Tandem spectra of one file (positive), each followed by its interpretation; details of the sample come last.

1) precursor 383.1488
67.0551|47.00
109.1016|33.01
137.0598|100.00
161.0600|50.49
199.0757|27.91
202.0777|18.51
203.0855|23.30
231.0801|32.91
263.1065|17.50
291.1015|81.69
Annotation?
Ion formula C22H23O6+; adduct and structure open. Estimated probability 1.00. Energy setting: 27.5.
Peak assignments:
  67.0551 C5H7+
  109.1016 C8H13+
  137.0598 C8H9O2+
  161.0600 C10H9O2+
  199.0757 C13H11O2+
  202.0777 C16H10+•
  203.0855 C16H11+
  231.0801 C17H11O+
  263.1065 C18H15O2+
  291.1015 C19H15O3+ (C3H8O3 lost)

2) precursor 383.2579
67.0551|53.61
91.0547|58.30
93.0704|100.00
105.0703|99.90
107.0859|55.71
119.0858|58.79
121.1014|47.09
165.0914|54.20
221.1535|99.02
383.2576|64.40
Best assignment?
Ion C25H35O3+, likely [M+H]+ of C25H34O3; structure open. Estimated probability 0.74. Energy setting: 27.5.
Peak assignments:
  67.0551 C5H7+
  91.0547 C7H7+
  93.0704 C7H9+
  105.0703 C8H9+
  107.0859 C8H11+
  119.0858 C9H11+
  121.1014 C9H13+
  165.0914 C10H13O2+
  221.1535 C14H21O2+
  383.2576 C25H35O3+ precursor
Possible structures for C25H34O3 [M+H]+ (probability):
  5,6-epoxy-3-hydroxy-5,6-dihydro-12'-apo-beta-caroten-12'-al, CC(C=O)=CC=CC=C(C)C=CC=C(C)C=CC12OC1(C)CC(O)CC2(C)C, p=25%
  CC(C=O)=CC=CC=C(C)C=CC=C(C)C=C=C1C(C)(C)CC(O)CC1(C)O, p=4%
  CC(C=CC=C(C)C=CC1=C(C)C(=O)C(O)CC1(C)C)=CC=CC=C(C)CO (in silico), p=3%
  none of these, p=68%

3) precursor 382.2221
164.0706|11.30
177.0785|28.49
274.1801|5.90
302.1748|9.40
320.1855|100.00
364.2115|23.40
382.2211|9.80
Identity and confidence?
Ion formula C20H32NO6+; adduct and structure open. Estimated probability 0.99. Energy setting: 27.5.
Peak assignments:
  164.0706 C9H10NO2+
  177.0785 C10H11NO2+•
  274.1801 C17H24NO2+
  302.1748 C18H24NO3+ (C2H8O3 lost)
  320.1855 C18H26NO4+ (C2H6O2 lost)
  364.2115 C20H30NO5+ (H2O lost)
  382.2211 C20H32NO6+ precursor

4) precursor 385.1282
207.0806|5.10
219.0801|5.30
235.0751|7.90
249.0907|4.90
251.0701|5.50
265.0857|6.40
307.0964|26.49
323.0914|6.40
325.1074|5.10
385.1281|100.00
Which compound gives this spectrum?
Ion formula C21H21O7+; adduct and structure open. Estimated probability 0.99. Energy setting: 27.5.
Peak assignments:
  207.0806 C15H11O+
  219.0801 C16H11O+
  235.0751 C16H11O2+
  249.0907 C17H13O2+
  251.0701 C16H11O3+
  265.0857 C17H13O3+
  307.0964 C19H15O4+ (C2H6O3 lost)
  323.0914 C19H15O5+ (C2H6O2 lost)
  325.1074 C19H17O5+ (C2H4O2 lost)
  385.1281 C21H21O7+ precursor

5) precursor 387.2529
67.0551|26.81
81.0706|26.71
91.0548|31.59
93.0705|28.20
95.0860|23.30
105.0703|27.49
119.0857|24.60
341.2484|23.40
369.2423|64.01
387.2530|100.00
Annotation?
Ion formula C24H35O4+; adduct and structure open. Estimated probability 1.00. Energy setting: 27.5.
Peak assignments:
  67.0551 C5H7+
  81.0706 C6H9+
  91.0548 C7H7+
  93.0705 C7H9+
  95.0860 C7H11+
  105.0703 C8H9+
  119.0857 C9H11+
  341.2484 C23H33O2+ (CH2O2 lost)
  369.2423 C24H33O3+ (H2O lost)
  387.2530 C24H35O4+ precursor

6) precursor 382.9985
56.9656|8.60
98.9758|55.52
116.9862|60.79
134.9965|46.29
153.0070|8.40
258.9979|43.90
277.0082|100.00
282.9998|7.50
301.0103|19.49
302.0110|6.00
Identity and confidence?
Not annotated. Energy setting: 27.5.

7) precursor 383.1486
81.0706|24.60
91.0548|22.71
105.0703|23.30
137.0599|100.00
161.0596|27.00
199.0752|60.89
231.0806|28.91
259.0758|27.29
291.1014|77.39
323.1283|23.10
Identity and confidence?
Ion formula C22H23O6+; adduct and structure open. Estimated probability 1.00. Energy setting: 27.5.
Peak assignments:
  81.0706 C6H9+
  91.0548 C7H7+
  105.0703 C8H9+
  137.0599 C8H9O2+
  161.0596 C10H9O2+
  199.0752 C13H11O2+
  231.0806 C17H11O+
  291.1014 C19H15O3+ (C3H8O3 lost)
  323.1283 C20H19O4+ (C2H4O2 lost)

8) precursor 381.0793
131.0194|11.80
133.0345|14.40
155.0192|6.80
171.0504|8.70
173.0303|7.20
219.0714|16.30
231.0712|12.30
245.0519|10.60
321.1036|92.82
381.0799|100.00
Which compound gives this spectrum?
No annotation. Energy setting: 27.5.

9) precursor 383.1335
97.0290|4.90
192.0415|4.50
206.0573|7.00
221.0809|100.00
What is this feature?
Ion C18H23O9+, likely [M+H]+ of C18H22O9; structure open. Estimated probability 0.94. Energy setting: 27.5.
Peak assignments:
  97.0290 C5H5O2+
  221.0809 C12H13O4+

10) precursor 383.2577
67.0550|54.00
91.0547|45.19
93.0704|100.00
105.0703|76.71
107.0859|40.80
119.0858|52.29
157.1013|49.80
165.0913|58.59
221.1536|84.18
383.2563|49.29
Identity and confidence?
Ion C25H35O3+, likely [M+H]+ of C25H34O3; structure open. Estimated probability 0.74. Energy setting: 27.5.
Peak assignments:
  67.0550 C5H7+
  91.0547 C7H7+
  93.0704 C7H9+
  105.0703 C8H9+
  107.0859 C8H11+
  119.0858 C9H11+
  157.1013 C12H13+
  165.0913 C10H13O2+
  221.1536 C14H21O2+
  383.2563 C25H35O3+ precursor
Possible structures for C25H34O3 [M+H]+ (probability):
  5,6-epoxy-3-hydroxy-5,6-dihydro-12'-apo-beta-caroten-12'-al, CC(C=O)=CC=CC=C(C)C=CC=C(C)C=CC12OC1(C)CC(O)CC2(C)C, p=25%
  CC(C=O)=CC=CC=C(C)C=CC=C(C)C=C=C1C(C)(C)CC(O)CC1(C)O, p=4%
  CC(C=CC=C(C)C=CC1=C(C)C(=O)C(O)CC1(C)C)=CC=CC=C(C)CO (in silico), p=3%
  none of these, p=68%

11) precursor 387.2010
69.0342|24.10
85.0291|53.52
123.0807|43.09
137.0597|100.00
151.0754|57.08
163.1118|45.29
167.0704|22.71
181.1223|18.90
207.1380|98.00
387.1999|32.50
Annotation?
Ion formula C19H31O8+; adduct and structure open. Estimated probability 1.00. Energy setting: 27.5.
Peak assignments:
  69.0342 C4H5O+
  85.0291 C4H5O2+
  123.0807 C8H11O+
  137.0597 C8H9O2+
  151.0754 C9H11O2+
  163.1118 C11H15O+
  167.0704 C9H11O3+
  181.1223 C11H17O2+
  207.1380 C13H19O2+
  387.1999 C19H31O8+ precursor

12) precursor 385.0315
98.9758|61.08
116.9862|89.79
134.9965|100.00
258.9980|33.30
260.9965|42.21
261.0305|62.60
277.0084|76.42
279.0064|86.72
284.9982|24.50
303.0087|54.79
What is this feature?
No confident match or formula. Energy setting: 27.5.

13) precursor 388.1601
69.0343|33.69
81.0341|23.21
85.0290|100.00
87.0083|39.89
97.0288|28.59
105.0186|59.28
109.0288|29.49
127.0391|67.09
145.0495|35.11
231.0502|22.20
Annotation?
Ion C17H26NO9+, likely [M+NH4]+ of C17H22O9; structure open. Estimated probability 0.99. Energy setting: 27.5.
Peak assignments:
  69.0343 C4H5O+
  81.0341 C5H5O+
  85.0290 C4H5O2+
  87.0083 C3H3O3+
  97.0288 C5H5O2+
  105.0186 C3H5O4+
  109.0288 C6H5O2+
  127.0391 C6H7O3+
  145.0495 C6H9O4+
  231.0502 C9H11O7+
Possible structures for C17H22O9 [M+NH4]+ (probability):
  O=C(O)CC(=O)OCC1OC(OCCc2ccccc2)C(O)C(O)C1O (in silico), p=15%
  none of these, p=85%

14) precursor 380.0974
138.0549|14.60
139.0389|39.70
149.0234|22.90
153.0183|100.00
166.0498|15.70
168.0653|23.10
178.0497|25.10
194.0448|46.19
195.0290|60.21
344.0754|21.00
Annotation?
Ion C17H18NO9+, likely [M+H]+ of C17H17NO9; structure open. Estimated probability 0.94. Energy setting: 27.5.
Peak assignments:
  138.0549 C7H8NO2+
  139.0389 C7H7O3+
  149.0234 C8H5O3+
  153.0183 C7H5O4+
  166.0498 C8H8NO3+
  168.0653 C8H10NO3+
  178.0497 C9H8NO3+
  194.0448 C9H8NO4+
  195.0290 C9H7O5+

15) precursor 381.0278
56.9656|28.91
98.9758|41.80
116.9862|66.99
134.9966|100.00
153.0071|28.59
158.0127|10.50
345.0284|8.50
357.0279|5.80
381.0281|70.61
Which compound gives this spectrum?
No confident match or formula. Energy setting: 27.5.

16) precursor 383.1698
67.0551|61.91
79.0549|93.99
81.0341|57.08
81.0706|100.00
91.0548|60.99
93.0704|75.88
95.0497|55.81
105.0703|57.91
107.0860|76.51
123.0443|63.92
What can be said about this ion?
Ion formula C19H27O8+; adduct and structure open. Estimated probability 0.93. Energy setting: 27.5.
Peak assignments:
  67.0551 C5H7+
  79.0549 C6H7+
  81.0341 C5H5O+
  81.0706 C6H9+
  91.0548 C7H7+
  93.0704 C7H9+
  95.0497 C6H7O+
  105.0703 C8H9+
  107.0860 C8H11+
  123.0443 C7H7O2+

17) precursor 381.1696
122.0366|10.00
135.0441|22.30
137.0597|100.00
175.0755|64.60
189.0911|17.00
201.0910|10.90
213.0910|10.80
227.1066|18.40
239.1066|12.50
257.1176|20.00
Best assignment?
Ion formula C23H25O5+; adduct and structure open. Estimated probability 0.99. Energy setting: 27.5.
Peak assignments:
  122.0366 C7H6O2+•
  135.0441 C8H7O2+
  137.0597 C8H9O2+
  175.0755 C11H11O2+
  189.0911 C12H13O2+
  201.0910 C13H13O2+
  213.0910 C14H13O2+
  227.1066 C15H15O2+
  239.1066 C16H15O2+
  257.1176 C16H17O3+

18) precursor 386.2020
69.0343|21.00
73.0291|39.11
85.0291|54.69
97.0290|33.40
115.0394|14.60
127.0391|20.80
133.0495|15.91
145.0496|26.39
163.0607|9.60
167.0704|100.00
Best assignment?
Ion C15H32NO10+, likely [M+NH4]+ of C15H28O10; structure open. Estimated probability 0.98. Energy setting: 27.5.
Peak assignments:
  69.0343 C4H5O+
  73.0291 C3H5O2+
  85.0291 C4H5O2+
  97.0290 C5H5O2+
  115.0394 C5H7O3+
  127.0391 C6H7O3+
  133.0495 C5H9O4+
  145.0496 C6H9O4+
  163.0607 C6H11O5+
  167.0704 C9H11O3+

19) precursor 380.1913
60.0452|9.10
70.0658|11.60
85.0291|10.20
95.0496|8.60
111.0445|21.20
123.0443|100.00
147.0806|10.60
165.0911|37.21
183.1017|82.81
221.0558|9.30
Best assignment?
Ion C16H30NO9+, likely [M+NH4]+ of C16H26O9; structure open. Estimated probability 0.99. Energy setting: 27.5.
Peak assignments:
  85.0291 C4H5O2+
  95.0496 C6H7O+
  111.0445 C6H7O2+
  123.0443 C7H7O2+
  147.0806 C10H11O+
  165.0911 C10H13O2+
  183.1017 C10H15O3+

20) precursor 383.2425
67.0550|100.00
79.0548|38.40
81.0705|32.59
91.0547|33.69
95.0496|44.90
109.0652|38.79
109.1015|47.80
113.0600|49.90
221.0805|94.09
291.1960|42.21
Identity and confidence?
Ion formula C21H35O6+; adduct and structure open. Estimated probability 0.99. Energy setting: 27.5.
Peak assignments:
  67.0550 C5H7+
  79.0548 C6H7+
  81.0705 C6H9+
  91.0547 C7H7+
  95.0496 C6H7O+
  109.0652 C7H9O+
  109.1015 C8H13+
  113.0600 C6H9O2+
  291.1960 C18H27O3+ (C3H8O3 lost)

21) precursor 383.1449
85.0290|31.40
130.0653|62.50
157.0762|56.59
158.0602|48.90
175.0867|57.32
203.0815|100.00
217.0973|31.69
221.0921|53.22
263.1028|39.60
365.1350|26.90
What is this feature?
Ion C17H23N2O8+, likely [M+H]+ of C17H22N2O8; structure open. Estimated probability 0.93. Energy setting: 27.5.
Peak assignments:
  85.0290 C4H5O2+
  130.0653 C9H8N+
  157.0762 C10H9N2+
  158.0602 C10H8NO+
  175.0867 C10H11N2O+
  203.0815 C11H11N2O2+
  217.0973 C12H13N2O2+
  221.0921 C11H13N2O3+
  263.1028 C13H15N2O4+
  365.1350 C17H21N2O7+ (H2O lost)

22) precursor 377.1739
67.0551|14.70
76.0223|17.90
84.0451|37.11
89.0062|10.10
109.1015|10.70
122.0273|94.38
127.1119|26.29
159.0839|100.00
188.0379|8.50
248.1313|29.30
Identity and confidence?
Ion C16H29N2O6S+, likely [M+H]+ of C16H28N2O6S; structure open. Class: Carboxylic acids and derivatives. Estimated probability 0.99. Energy setting: 27.5.
Peak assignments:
  67.0551 C5H7+
  76.0223 C2H6NS+
  84.0451 C4H6NO+
  89.0062 C3H5OS+
  109.1015 C8H13+
  122.0273 C3H8NO2S+
  127.1119 C8H15O+
  159.0839 C8H15OS+
  188.0379 C7H10NO3S+
  248.1313 C11H22NO3S+
Possible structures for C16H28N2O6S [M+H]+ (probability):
  CCCCCC(=O)CCSCC(NC(=O)CCC(N)C(=O)O)C(=O)O (in silico), p=22%
  none of these, p=78%

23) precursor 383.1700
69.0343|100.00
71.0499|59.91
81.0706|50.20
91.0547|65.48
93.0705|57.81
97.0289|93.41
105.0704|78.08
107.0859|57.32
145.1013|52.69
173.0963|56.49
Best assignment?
Ion formula C19H27O8+; adduct and structure open. Estimated probability 0.93. Energy setting: 27.5.
Peak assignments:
  69.0343 C4H5O+
  71.0499 C4H7O+
  81.0706 C6H9+
  91.0547 C7H7+
  93.0705 C7H9+
  97.0289 C5H5O2+
  105.0704 C8H9+
  107.0859 C8H11+
  145.1013 C11H13+
  173.0963 C12H13O+

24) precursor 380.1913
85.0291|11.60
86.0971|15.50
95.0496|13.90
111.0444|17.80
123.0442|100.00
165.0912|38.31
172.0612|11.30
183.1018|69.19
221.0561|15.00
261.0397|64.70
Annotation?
Ion C16H30NO9+, likely [M+NH4]+ of C16H26O9; structure open. Estimated probability 0.99. Energy setting: 27.5.
Peak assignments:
  85.0291 C4H5O2+
  95.0496 C6H7O+
  111.0444 C6H7O2+
  123.0442 C7H7O2+
  165.0912 C10H13O2+
  172.0612 C7H10NO4+
  183.1018 C10H15O3+

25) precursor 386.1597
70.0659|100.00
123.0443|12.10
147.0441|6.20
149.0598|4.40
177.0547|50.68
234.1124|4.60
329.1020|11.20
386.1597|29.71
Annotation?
No annotation. Energy setting: 27.5.

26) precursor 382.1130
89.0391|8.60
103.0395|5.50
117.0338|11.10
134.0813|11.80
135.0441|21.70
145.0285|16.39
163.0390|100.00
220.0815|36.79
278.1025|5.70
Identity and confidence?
Tentative composition C17H20NO9+. Estimated probability 0.85. Energy setting: 27.5.
Peak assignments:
  89.0391 C7H5+
  103.0395 C4H7O3+
  117.0338 C8H5O+
  134.0813 C5H12NO3+
  135.0441 C8H7O2+
  145.0285 C9H5O2+
  163.0390 C9H7O3+
  220.0815 C8H14NO6+
  278.1025 C14H16NO5+

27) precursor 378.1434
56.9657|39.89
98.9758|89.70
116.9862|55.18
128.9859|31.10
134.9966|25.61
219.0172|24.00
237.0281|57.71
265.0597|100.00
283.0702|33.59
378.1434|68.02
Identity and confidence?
No confident match or formula. Energy setting: 27.5.

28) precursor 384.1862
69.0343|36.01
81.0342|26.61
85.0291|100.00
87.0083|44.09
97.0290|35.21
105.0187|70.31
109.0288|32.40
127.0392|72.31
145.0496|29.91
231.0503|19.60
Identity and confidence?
Ion C15H30NO10+, likely [M+NH4]+ of C15H26O10; structure open. Estimated probability 0.99. Energy setting: 27.5.
Peak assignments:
  69.0343 C4H5O+
  81.0342 C5H5O+
  85.0291 C4H5O2+
  87.0083 C3H3O3+
  97.0290 C5H5O2+
  105.0187 C3H5O4+
  109.0288 C6H5O2+
  127.0392 C6H7O3+
  145.0496 C6H9O4+
Possible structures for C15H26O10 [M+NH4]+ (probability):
  CCCCOCCOC1OC(COC(=O)CC(=O)O)C(O)C(O)C1O (in silico), p=19%
  none of these, p=81%

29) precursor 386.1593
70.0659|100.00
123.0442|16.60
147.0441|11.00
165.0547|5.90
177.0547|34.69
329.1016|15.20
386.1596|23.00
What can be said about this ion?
Unknown. Energy setting: 27.5.

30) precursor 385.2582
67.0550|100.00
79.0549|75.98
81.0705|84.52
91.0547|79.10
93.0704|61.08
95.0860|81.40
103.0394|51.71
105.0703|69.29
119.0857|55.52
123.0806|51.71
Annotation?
Ion formula C21H37O6+; adduct and structure open. Estimated probability 0.99. Energy setting: 27.5.
Peak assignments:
  67.0550 C5H7+
  79.0549 C6H7+
  81.0705 C6H9+
  91.0547 C7H7+
  93.0704 C7H9+
  95.0860 C7H11+
  103.0394 C4H7O3+
  105.0703 C8H9+
  119.0857 C9H11+
  123.0806 C8H11O+

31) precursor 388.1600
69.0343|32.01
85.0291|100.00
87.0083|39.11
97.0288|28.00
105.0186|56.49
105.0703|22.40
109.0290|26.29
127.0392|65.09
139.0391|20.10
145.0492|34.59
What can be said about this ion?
Ion C17H26NO9+, likely [M+NH4]+ of C17H22O9; structure open. Estimated probability 0.96. Energy setting: 27.5.
Peak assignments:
  69.0343 C4H5O+
  85.0291 C4H5O2+
  87.0083 C3H3O3+
  97.0288 C5H5O2+
  105.0186 C3H5O4+
  105.0703 C8H9+
  109.0290 C6H5O2+
  127.0392 C6H7O3+
  139.0391 C7H7O3+
  145.0492 C6H9O4+
Possible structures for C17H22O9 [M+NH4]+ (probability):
  O=C(O)CC(=O)OCC1OC(OCCc2ccccc2)C(O)C(O)C1O (in silico), p=15%
  none of these, p=85%

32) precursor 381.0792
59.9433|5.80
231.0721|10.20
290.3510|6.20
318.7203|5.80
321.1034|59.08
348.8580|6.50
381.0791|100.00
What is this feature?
No annotation. Energy setting: 27.5.

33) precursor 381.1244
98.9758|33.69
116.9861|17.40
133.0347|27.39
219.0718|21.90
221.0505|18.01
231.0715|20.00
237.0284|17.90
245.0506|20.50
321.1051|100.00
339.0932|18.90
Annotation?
Not annotated. Energy setting: 27.5.

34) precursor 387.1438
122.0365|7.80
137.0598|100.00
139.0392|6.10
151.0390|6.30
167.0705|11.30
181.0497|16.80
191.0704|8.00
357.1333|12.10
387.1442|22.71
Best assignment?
Ion formula C21H23O7+; adduct and structure open. Estimated probability 1.00. Energy setting: 27.5.
Peak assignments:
  137.0598 C8H9O2+
  139.0392 C7H7O3+
  151.0390 C8H7O3+
  167.0705 C9H11O3+
  181.0497 C9H9O4+
  191.0704 C11H11O3+
  357.1333 C20H21O6+ (CH2O lost)
  387.1442 C21H23O7+ precursor

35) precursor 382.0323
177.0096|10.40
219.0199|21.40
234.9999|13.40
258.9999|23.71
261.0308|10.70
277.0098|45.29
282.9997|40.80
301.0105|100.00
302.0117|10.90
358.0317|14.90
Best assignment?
Level 4: C15H13FN3O4S2+. Energy setting: 27.5.
Peak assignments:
  261.0308 C12H6FN2O4+
  277.0098 C12H9N2O2S2+

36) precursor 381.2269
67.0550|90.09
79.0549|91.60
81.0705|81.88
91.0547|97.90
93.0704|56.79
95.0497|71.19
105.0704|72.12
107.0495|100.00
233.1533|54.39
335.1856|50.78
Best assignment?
Ion formula C21H33O6+; adduct and structure open. Estimated probability 0.97. Energy setting: 27.5.
Peak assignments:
  67.0550 C5H7+
  79.0549 C6H7+
  81.0705 C6H9+
  91.0547 C7H7+
  93.0704 C7H9+
  95.0497 C6H7O+
  105.0704 C8H9+
  107.0495 C7H7O+
  233.1533 C15H21O2+
  335.1856 C19H27O5+ (C2H6O lost)

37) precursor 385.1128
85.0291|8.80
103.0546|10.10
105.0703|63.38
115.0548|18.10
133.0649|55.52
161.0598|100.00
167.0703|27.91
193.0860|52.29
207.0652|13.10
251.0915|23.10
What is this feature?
Ion C17H21O10+, likely [M+H]+ of C17H20O10; structure open. Estimated probability 0.93. Energy setting: 27.5.
Peak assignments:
  85.0291 C4H5O2+
  103.0546 C8H7+
  105.0703 C8H9+
  115.0548 C9H7+
  133.0649 C9H9O+
  161.0598 C10H9O2+
  167.0703 C9H11O3+
  193.0860 C11H13O3+
  207.0652 C11H11O4+
  251.0915 C13H15O5+

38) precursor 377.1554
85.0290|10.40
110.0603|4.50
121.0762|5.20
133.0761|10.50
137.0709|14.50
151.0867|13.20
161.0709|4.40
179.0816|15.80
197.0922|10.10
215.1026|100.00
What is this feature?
Ion C15H25N2O9+, likely [M+H]+ of C15H24N2O9; structure open. Estimated probability 0.99. Energy setting: 27.5.
Peak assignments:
  85.0290 C4H5O2+
  110.0603 C6H8NO+
  121.0762 C7H9N2+
  133.0761 C8H9N2+
  137.0709 C7H9N2O+
  151.0867 C8H11N2O+
  161.0709 C9H9N2O+
  179.0816 C9H11N2O2+
  197.0922 C9H13N2O3+
  215.1026 C9H15N2O4+

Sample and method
Organism listed for the study: Indigofera bungeana
MS platform: Q Exactive
Project: Reference metabolome of Indigofera bungeana, several tissues, redundant spectra removed
